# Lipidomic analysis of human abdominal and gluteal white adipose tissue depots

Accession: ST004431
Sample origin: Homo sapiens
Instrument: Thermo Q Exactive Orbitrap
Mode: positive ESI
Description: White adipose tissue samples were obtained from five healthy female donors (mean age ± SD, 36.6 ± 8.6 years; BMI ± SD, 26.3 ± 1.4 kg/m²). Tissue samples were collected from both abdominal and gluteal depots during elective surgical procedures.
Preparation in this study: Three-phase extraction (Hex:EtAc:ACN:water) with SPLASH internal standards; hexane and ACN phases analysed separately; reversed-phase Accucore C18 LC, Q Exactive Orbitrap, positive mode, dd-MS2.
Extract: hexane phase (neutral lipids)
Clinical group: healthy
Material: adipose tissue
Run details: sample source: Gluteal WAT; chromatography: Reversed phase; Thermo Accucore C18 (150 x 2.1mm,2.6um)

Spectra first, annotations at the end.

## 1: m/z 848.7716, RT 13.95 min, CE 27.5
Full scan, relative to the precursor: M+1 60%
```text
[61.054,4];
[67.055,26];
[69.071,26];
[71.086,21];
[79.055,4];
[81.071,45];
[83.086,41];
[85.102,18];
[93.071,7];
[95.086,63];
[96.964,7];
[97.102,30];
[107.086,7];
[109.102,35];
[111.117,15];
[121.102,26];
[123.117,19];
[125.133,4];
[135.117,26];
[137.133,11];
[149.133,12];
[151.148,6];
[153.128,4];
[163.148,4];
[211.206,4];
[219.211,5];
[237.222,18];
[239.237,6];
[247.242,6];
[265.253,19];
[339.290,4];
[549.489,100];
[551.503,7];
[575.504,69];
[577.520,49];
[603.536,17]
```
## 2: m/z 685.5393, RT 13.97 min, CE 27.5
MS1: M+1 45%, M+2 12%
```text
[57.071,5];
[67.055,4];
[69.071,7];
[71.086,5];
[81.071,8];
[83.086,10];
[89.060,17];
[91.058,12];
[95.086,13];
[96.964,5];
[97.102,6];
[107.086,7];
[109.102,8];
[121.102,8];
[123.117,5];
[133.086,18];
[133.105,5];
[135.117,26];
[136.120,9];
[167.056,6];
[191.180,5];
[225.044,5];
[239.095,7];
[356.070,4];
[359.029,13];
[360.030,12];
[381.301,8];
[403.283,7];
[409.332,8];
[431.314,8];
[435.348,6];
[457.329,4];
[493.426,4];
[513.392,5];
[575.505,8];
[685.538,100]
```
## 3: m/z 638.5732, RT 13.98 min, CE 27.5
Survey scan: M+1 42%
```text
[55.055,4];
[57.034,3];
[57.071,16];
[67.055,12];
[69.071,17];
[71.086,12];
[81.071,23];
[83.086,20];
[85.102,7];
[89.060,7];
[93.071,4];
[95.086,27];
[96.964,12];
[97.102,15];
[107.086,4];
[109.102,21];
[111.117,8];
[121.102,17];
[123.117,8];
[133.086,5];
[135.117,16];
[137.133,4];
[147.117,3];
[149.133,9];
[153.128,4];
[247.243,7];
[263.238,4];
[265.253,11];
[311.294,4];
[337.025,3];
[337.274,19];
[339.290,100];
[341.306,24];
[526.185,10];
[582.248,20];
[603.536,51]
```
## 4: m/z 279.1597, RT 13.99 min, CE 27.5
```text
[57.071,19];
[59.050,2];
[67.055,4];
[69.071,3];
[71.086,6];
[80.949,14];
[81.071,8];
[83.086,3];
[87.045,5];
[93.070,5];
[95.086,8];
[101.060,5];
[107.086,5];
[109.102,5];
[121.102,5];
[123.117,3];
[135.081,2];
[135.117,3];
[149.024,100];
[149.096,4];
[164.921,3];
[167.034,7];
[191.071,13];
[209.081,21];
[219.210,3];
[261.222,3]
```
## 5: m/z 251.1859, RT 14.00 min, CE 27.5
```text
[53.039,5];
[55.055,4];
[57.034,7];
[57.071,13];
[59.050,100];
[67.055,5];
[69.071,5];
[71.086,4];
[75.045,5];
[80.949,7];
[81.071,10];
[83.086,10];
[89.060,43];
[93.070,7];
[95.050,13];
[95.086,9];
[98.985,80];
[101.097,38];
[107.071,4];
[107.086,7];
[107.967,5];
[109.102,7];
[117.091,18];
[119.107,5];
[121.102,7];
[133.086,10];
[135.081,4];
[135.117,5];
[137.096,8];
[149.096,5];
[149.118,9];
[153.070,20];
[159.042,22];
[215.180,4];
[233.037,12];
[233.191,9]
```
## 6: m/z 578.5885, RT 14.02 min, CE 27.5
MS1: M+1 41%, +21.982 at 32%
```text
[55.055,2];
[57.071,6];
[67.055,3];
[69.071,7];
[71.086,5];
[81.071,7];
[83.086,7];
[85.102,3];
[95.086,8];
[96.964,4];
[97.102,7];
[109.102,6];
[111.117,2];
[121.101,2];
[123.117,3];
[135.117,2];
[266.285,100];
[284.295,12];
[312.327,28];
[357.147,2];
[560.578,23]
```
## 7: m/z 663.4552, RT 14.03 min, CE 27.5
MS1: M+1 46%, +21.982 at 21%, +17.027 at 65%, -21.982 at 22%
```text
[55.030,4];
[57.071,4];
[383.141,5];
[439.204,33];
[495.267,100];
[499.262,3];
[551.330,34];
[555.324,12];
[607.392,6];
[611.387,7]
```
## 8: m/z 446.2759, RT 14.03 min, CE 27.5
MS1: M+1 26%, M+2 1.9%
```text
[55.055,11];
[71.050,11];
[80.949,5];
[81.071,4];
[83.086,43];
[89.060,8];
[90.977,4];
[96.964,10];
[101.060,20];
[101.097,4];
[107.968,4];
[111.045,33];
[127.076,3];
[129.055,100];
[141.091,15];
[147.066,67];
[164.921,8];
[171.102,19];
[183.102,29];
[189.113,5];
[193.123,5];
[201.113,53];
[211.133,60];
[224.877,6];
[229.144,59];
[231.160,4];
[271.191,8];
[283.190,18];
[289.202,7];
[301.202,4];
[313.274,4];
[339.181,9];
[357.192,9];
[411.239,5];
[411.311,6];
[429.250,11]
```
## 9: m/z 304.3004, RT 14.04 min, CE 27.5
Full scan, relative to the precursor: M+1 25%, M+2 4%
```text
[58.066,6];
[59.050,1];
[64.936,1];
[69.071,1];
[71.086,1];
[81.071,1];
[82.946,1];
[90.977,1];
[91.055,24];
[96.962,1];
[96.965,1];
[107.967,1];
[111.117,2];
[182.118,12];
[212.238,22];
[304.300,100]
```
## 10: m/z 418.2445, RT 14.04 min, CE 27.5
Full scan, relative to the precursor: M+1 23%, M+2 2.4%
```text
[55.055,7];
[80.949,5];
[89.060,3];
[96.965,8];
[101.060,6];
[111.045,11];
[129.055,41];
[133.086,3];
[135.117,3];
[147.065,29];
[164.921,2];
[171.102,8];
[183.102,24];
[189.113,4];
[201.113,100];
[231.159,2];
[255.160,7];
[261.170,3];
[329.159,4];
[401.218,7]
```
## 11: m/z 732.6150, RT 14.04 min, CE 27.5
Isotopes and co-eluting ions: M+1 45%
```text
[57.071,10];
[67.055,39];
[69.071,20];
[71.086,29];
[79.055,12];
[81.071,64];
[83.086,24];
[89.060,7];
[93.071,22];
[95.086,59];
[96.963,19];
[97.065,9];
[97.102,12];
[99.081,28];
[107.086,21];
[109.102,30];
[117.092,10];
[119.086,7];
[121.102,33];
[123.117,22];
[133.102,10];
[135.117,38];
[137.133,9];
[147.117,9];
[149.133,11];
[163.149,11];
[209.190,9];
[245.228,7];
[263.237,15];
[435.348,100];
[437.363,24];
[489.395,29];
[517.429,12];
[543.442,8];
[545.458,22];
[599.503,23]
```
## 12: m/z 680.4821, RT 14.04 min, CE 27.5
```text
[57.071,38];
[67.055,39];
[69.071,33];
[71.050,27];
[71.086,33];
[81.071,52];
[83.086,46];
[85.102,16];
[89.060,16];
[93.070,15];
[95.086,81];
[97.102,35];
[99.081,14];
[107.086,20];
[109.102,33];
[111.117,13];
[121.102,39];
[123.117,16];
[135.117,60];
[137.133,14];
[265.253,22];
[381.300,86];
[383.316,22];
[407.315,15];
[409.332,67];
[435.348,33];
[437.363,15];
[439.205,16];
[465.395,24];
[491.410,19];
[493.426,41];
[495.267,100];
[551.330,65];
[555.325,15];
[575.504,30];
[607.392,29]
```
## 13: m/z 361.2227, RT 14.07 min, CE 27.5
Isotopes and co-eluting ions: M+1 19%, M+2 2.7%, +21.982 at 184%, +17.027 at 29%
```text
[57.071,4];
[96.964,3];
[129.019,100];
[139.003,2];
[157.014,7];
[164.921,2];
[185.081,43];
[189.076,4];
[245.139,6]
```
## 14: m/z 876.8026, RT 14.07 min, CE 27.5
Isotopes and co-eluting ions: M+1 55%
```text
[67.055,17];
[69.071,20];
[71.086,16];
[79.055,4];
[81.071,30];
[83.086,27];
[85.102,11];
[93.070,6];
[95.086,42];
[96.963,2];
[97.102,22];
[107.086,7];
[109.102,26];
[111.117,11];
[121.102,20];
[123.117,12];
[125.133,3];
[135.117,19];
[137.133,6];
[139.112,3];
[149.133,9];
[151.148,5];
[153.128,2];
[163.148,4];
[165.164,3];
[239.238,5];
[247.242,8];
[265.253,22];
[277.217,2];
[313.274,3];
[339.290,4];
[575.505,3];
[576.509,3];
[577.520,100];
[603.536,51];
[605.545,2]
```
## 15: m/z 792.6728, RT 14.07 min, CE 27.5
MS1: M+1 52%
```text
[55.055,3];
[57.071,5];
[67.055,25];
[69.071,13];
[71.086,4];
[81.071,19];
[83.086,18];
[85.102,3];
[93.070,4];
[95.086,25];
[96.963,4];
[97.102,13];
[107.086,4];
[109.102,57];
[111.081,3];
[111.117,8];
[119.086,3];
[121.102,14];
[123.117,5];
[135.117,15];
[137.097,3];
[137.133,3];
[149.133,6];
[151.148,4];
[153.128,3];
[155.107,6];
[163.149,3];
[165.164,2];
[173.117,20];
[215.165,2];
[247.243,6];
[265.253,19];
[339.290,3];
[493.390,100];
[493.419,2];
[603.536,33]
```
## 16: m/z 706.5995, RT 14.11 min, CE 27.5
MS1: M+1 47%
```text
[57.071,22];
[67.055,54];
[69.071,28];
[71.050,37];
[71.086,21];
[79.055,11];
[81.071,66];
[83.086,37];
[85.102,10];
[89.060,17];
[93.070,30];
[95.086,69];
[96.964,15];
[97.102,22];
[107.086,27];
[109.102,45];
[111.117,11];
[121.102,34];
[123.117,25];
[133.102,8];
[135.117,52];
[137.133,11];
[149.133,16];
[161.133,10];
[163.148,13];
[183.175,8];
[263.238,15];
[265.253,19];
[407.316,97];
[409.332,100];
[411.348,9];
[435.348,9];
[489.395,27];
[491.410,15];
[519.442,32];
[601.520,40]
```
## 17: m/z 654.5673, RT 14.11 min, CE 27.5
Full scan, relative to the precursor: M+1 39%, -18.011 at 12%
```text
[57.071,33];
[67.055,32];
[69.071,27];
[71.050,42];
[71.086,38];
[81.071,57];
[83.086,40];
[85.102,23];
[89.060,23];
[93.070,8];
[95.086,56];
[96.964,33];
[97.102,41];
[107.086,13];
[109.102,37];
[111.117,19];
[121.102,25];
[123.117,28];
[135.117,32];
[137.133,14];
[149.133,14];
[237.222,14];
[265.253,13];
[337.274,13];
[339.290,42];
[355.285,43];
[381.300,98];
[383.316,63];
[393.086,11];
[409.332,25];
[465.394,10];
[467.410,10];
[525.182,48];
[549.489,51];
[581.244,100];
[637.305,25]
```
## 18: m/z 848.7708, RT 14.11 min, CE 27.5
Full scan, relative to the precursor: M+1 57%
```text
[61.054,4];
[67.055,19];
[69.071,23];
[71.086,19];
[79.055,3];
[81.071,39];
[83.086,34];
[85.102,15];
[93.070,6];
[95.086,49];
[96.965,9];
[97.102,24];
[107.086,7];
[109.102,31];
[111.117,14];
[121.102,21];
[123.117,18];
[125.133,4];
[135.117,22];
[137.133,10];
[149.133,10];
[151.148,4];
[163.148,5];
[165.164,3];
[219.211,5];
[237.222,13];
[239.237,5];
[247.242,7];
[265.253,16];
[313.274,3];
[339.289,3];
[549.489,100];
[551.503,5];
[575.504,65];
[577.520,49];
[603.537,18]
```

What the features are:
1 (848.7716): Lipid: TG 50:2 (C53H98O6, [M+NH4]+). Only the total of carbons and double bonds is known.
Peaks:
  603.536 = C39H71O4+
  577.520 = C37H69O4+
  575.504 = C37H67O4+
  549.489 = C35H65O4+
  265.253 = C18H33O+
  247.242 = C18H31+
  239.237 = C16H31O+
  237.222 = C16H29O+
  219.211 = C16H27+
  211.206 = C14H27O+
  151.148 = C11H19+
  125.133 = C9H17+
  111.117 = C8H15+
  109.102 = C8H13+
  107.086 = C8H11+
  97.102 = C7H13+
  95.086 = C7H11+
  93.071 = C7H9+
  85.102 = C6H13+
  83.086 = C6H11+
  81.071 = C6H9+
  71.086 = C5H11+
  69.071 = C5H9+
  67.055 = C5H7+
2 (685.5393): Ion formula probably C41H74NaO6+.
Peaks:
  685.538 = C41H74NaO6+ (precursor)
  513.392 = C31H54NaO4+
  435.348 = C27H47O4+
  431.314 = C25H44NaO4+
  403.283 = C23H40NaO4+
  381.301 = C23H41O4+
  191.180 = C14H23+
  167.056 = C5H11O6+
  109.102 = C8H13+
  107.086 = C8H11+
  97.102 = C7H13+
  95.086 = C7H11+
  83.086 = C6H11+
  81.071 = C6H9+
  71.086 = C5H11+
  69.071 = C5H9+
  67.055 = C5H7+
  57.071 = C4H9+
3 (638.5732): Lipid: DG 18:1_18:1 (C39H72O5, [M+NH4]+).
Peaks:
  603.536 = C39H71O4+
  341.306 = C21H41O3+
  339.290 = C21H39O3+
  263.238 = C18H31O+
  247.243 = C18H31+
  153.128 = C10H17O+
  111.117 = C8H15+
  109.102 = C8H13+
  97.102 = C7H13+
  95.086 = C7H11+
  93.071 = C7H9+
  85.102 = C6H13+
  83.086 = C6H11+
  81.071 = C6H9+
  71.086 = C5H11+
  69.071 = C5H9+
  67.055 = C5H7+
  57.071 = C4H9+
4 (279.1597): C16H23O4+; most likely C16H22O4 as [M+H]+. No structure assigned.
Structure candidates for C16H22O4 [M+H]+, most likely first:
  2-O-pentan-2-yl 1-O-propyl benzene-1,2-dicarboxylate, CCCOC(=O)c1ccccc1C(=O)OC(C)CCC: 6%
  Dibutyl phthalate, CCCCOC(=O)c1ccccc1C(=O)OCCCC: 4%
  Diisobutyl phthalate, CC(C)COC(=O)c1ccccc1C(=O)OCC(C)C: 3%
  other: 87%
Peaks:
  209.081 = C11H13O4+
  191.071 = C11H11O3+
  167.034 = C8H7O4+
  149.024 = C8H5O3+
  109.102 = C8H13+
  107.086 = C8H11+
  101.060 = C5H9O2+
  95.086 = C7H11+
  93.070 = C7H9+
  87.045 = C4H7O2+
  81.071 = C6H9+
  71.086 = C5H11+
  67.055 = C5H7+
  57.071 = C4H9+
5 (251.1859): C12H27O5+; most likely C12H26O5 as [M+H]+. No structure assigned. Estimated probability 0.97.
Peaks:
  149.096 = C10H13O+
  137.096 = C9H13O+
  133.086 = C6H13O3+
  119.107 = C6H15O2+
  117.091 = C6H13O2+
  109.102 = C8H13+
  107.086 = C8H11+
  107.071 = C4H11O3+
  101.097 = C6H13O+
  95.086 = C7H11+
  95.050 = C6H7O+
  93.070 = C7H9+
  89.060 = C4H9O2+
  83.086 = C6H11+
  81.071 = C6H9+
  75.045 = C3H7O2+
  71.086 = C5H11+
  69.071 = C5H9+
  67.055 = C5H7+
  59.050 = C3H7O+
  57.071 = C4H9+
  57.034 = C3H5O+
  55.055 = C4H7+
  53.039 = C4H5+
6 (578.5885): Ion formula C38H76NO2+; adduct and structure open. Estimated probability 1.00.
Peaks:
  560.578 = C38H74NO+
  312.327 = C20H42NO+
  284.295 = C18H38NO+
  266.285 = C18H36N+
  109.102 = C8H13+
  97.102 = C7H13+
  95.086 = C7H11+
  83.086 = C6H11+
  81.071 = C6H9+
  71.086 = C5H11+
  69.071 = C5H9+
  57.071 = C4H9+
7 (663.4552): Putatively Tris(2,4-di-tert-butylphenyl)phosphate (C42H63O4P, [M+H]+): CC(C)(C)c1ccc(OP(=O)(Oc2ccc(C(C)(C)C)cc2C(C)(C)C)Oc2ccc(C(C)(C)C)cc2C(C)(C)C)c(C(C)(C)C)c1.
Peaks:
  607.392 = C38H56O4P+
  551.330 = C34H48O4P+
  495.267 = C30H40O4P+
  439.204 = C26H32O4P+
  383.141 = C22H24O4P+
8 (446.2759): C22H40NO8+; most likely C22H36O8 as [M+NH4]+. No structure assigned.
Structure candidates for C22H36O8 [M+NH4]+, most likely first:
  O=C1CCCCC(=O)OCCCCOC(=O)CCCCC(=O)OCCCCCCO1 (in silico): 9%
  CC1(C)COC(=O)CCCCC(=O)OCC(C)(C)COC(=O)CCCCC(=O)OC1: 4%
  O=C1CCCCCCC(=O)OCCCCOC(=O)CCCCC(=O)OCCCCO1 (in silico): 3%
  other: 84%
Peaks:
  429.250 = C22H37O8+
  411.239 = C22H35O7+
  357.192 = C18H29O7+
  289.202 = C15H29O5+
  271.191 = C15H27O4+
  231.160 = C12H23O4+
  229.144 = C12H21O4+
  211.133 = C12H19O3+
  201.113 = C10H17O4+
  193.123 = C12H17O2+
  189.113 = C9H17O4+
  183.102 = C10H15O3+
  171.102 = C9H15O3+
  147.066 = C6H11O4+
  141.091 = C8H13O2+
  129.055 = C6H9O3+
  111.045 = C6H7O2+
  101.060 = C5H9O2+
  89.060 = C4H9O2+
  83.086 = C6H11+
  81.071 = C6H9+
  71.050 = C4H7O+
  55.055 = C4H7+
9 (304.3004): [M]+ of C21H38N: Benzododecinium, CCCCCCCCCCCC[N+](C)(C)Cc1ccccc1, or an isomer much like it.
Structure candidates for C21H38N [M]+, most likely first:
  Benzododecinium, CCCCCCCCCCCC[N+](C)(C)Cc1ccccc1: 99%
  other: 1%
Peaks:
  304.300 = C21H38N+ (precursor)
  212.238 = C14H30N+
  111.117 = C8H15+
  91.055 = C7H7+
  58.066 = C3H8N+
10 (418.2445): Ion formula C20H36NO8+; adduct and structure open.
Peaks:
  401.218 = C20H33O8+
  255.160 = C14H23O4+
  201.113 = C10H17O4+
  183.102 = C10H15O3+
  171.102 = C9H15O3+
  147.065 = C6H11O4+
  129.055 = C6H9O3+
  111.045 = C6H7O2+
  101.060 = C5H9O2+
  55.055 = C4H7+
11 (732.6150): Lipid: TG 42:4 (C45H78O6, [M+NH4]+). Sum composition; the individual chains are not resolved.
Peaks:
  545.458 = C35H61O4+
  543.442 = C35H59O4+
  517.429 = C33H57O4+
  489.395 = C31H53O4+
  437.363 = C27H49O4+
  435.348 = C27H47O4+
  263.237 = C18H31O+
  245.228 = C18H29+
  209.190 = C14H25O+
  163.149 = C12H19+
  147.117 = C11H15+
  133.102 = C10H13+
  119.086 = C9H11+
  117.092 = C6H13O2+
  109.102 = C8H13+
  107.086 = C8H11+
  99.081 = C6H11O+
  97.102 = C7H13+
  97.065 = C6H9O+
  95.086 = C7H11+
  93.071 = C7H9+
  83.086 = C6H11+
  81.071 = C6H9+
  79.055 = C6H7+
  71.086 = C5H11+
  69.071 = C5H9+
  67.055 = C5H7+
  57.071 = C4H9+
12 (680.4821): Ion formula C42H67NO4P+; adduct and structure open. Another ion of the same compound would help confirm this. Estimated probability 0.97.
Peaks:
  607.392 = C38H56O4P+
  551.330 = C34H48O4P+
  495.267 = C30H40O4P+
  439.205 = C26H32O4P+
  265.253 = C18H33O+
  111.117 = C8H15+
  109.102 = C8H13+
  107.086 = C8H11+
  99.081 = C6H11O+
  97.102 = C7H13+
  95.086 = C7H11+
  93.070 = C7H9+
  85.102 = C6H13+
  83.086 = C6H11+
  81.071 = C6H9+
  71.086 = C5H11+
  71.050 = C4H7O+
  69.071 = C5H9+
  67.055 = C5H7+
  57.071 = C4H9+
13 (361.2227): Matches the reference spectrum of Tributyl citrate. Formula C18H32O7, ion [M+H]+, structure CCCCOC(=O)CC(O)(CC(=O)OCCCC)C(=O)OCCCC.
Peaks:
  185.081 = C9H13O4+
  157.014 = C6H5O5+
  129.019 = C5H5O4+
  57.071 = C4H9+
14 (876.8026): Lipid: TG 52:2 (C55H102O6, [M+NH4]+). Sum composition; the individual chains are not resolved.
Peaks:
  603.536 = C39H71O4+
  577.520 = C37H69O4+
  265.253 = C18H33O+
  239.238 = C16H31O+
  163.148 = C12H19+
  151.148 = C11H19+
  111.117 = C8H15+
  109.102 = C8H13+
  107.086 = C8H11+
  97.102 = C7H13+
  95.086 = C7H11+
  93.070 = C7H9+
  85.102 = C6H13+
  83.086 = C6H11+
  81.071 = C6H9+
  71.086 = C5H11+
  69.071 = C5H9+
  67.055 = C5H7+
15 (792.6728): Ion formula probably C48H90NO7+.
Peaks:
  603.536 = C39H71O4+
  493.390 = C30H53O5+
  265.253 = C18H33O+
  247.243 = C18H31+
  173.117 = C9H17O3+
  155.107 = C9H15O2+
  111.117 = C8H15+
  109.102 = C8H13+
  107.086 = C8H11+
  97.102 = C7H13+
  95.086 = C7H11+
  93.070 = C7H9+
  83.086 = C6H11+
  81.071 = C6H9+
  71.086 = C5H11+
  69.071 = C5H9+
  67.055 = C5H7+
  57.071 = C4H9+
16 (706.5995): Lipid: TG 40:3 (C43H76O6, [M+NH4]+). Only the total of carbons and double bonds is known.
Peaks:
  601.520 = C39H69O4+
  519.442 = C33H59O4+
  491.410 = C31H55O4+
  489.395 = C31H53O4+
  435.348 = C27H47O4+
  411.348 = C25H47O4+
  409.332 = C25H45O4+
  407.316 = C25H43O4+
  265.253 = C18H33O+
  263.238 = C18H31O+
  183.175 = C12H23O+
  163.148 = C12H19+
  161.133 = C12H17+
  133.102 = C10H13+
  111.117 = C8H15+
  109.102 = C8H13+
  107.086 = C8H11+
  97.102 = C7H13+
  95.086 = C7H11+
  93.070 = C7H9+
  85.102 = C6H13+
  83.086 = C6H11+
  81.071 = C6H9+
  79.055 = C6H7+
  71.086 = C5H11+
  71.050 = C4H7O+
  69.071 = C5H9+
  67.055 = C5H7+
  57.071 = C4H9+
17 (654.5673): [M+NH4]+ of TG 36:1, C39H72O6 (rule-based lipid annotation). Only the total of carbons and double bonds is known.
Peaks:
  549.489 = C35H65O4+
  467.410 = C29H55O4+
  409.332 = C25H45O4+
  383.316 = C23H43O4+
  339.290 = C21H39O3+
  265.253 = C18H33O+
  237.222 = C16H29O+
  111.117 = C8H15+
  109.102 = C8H13+
  107.086 = C8H11+
  97.102 = C7H13+
  95.086 = C7H11+
  93.070 = C7H9+
  85.102 = C6H13+
  83.086 = C6H11+
  81.071 = C6H9+
  71.086 = C5H11+
  71.050 = C4H7O+
  69.071 = C5H9+
  67.055 = C5H7+
  57.071 = C4H9+
18 (848.7708): Level 3: TG 50:2 | C53H98O6 | [M+NH4]+. Sum composition; the individual chains are not resolved.
Peaks:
  603.537 = C39H71O4+
  577.520 = C37H69O4+
  575.504 = C37H67O4+
  549.489 = C35H65O4+
  247.242 = C18H31+
  239.237 = C16H31O+
  237.222 = C16H29O+
  219.211 = C16H27+
  163.148 = C12H19+
  151.148 = C11H19+
  111.117 = C8H15+
  109.102 = C8H13+
  107.086 = C8H11+
  97.102 = C7H13+
  95.086 = C7H11+
  93.070 = C7H9+
  85.102 = C6H13+
  83.086 = C6H11+
  81.071 = C6H9+
  71.086 = C5H11+
  69.071 = C5H9+
  67.055 = C5H7+
